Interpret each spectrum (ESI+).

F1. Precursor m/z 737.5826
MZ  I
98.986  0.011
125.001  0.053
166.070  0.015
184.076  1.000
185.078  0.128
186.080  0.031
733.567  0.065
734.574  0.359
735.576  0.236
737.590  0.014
The ion is C39H82N2O8P+. Estimated probability 0.90. tR 994 s.

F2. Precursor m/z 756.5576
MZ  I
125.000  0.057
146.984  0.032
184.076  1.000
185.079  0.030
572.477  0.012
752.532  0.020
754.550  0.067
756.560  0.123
Likely formula C42H78NO8P ([M+H]+, ion C42H79NO8P+). Estimated probability 0.98. tR 995 s.

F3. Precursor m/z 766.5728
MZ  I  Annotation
125.003  0.068
184.075  1.000
185.080  0.183
577.526  0.167  C34H74O4P+
628.546  0.074
706.544  0.083
707.544  0.070  C42H76O6P+ (C2H5NO lost)
762.596  0.190
764.561  0.062
766.579  0.185  C44H81NO7P+ precursor
[M+H]+ of PC O-36:5, C44H80NO7P (rule-based lipid annotation). Only the total of carbons and double bonds is known. tR 995 s.

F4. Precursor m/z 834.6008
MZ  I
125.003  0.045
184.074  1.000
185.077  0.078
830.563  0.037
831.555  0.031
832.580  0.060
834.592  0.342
Fragments are those of a phosphatidylcholine. Mass fits PC 40:6, C48H84NO8P, as [M+H]+. tR 1009 s.

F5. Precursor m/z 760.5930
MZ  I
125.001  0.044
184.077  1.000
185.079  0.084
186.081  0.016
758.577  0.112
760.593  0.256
Likely formula C42H82NO8P ([M+H]+, ion C42H83NO8P+). Estimated probability 0.96. tR 1012 s.

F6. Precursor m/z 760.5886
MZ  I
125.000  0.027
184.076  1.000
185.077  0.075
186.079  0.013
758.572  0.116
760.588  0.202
Level 3: PC 34:1 | C42H82NO8P | [M+H]+. tR 1013 s.

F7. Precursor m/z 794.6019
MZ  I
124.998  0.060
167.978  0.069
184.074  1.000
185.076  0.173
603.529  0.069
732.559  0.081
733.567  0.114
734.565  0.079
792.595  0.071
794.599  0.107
Lipid PC O-38:5 (C46H84NO7P, [M+H]+); chains and positions are not fixed. Estimated probability 1.00. tR 1017 s.

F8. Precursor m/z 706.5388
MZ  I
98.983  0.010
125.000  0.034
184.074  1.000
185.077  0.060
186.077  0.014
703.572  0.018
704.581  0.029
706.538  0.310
[M+H]+ of PC 30:0, C38H76NO8P (rule-based lipid annotation). Sum composition; the individual chains are not resolved. tR 1023 s.

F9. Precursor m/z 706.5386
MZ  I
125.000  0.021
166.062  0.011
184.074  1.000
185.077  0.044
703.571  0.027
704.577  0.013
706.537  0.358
[M+H]+ of PC 30:0, C38H76NO8P (rule-based lipid annotation). Sum composition; the individual chains are not resolved. tR 1025 s.

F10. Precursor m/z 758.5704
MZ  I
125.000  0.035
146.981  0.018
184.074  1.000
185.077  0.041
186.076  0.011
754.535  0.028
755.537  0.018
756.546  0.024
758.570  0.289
phosphatidylcholine; PC 34:2; C42H80NO8P; [M+H]+. tR 1025 s.

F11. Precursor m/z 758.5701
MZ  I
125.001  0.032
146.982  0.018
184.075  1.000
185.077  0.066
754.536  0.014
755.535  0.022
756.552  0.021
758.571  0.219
Lipid: PC 34:2 (C42H80NO8P, [M+H]+). Only the total of carbons and double bonds is known. tR 1026 s.

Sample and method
Species: Homo sapiens
MS platform: maXis
Material: lung tissue
Clinical group: cystic fibrosis
Extract: ethyl acetate:methanol:water 2:2:1
Dataset: Cystic Fibrosis Human lung tissue
Accession: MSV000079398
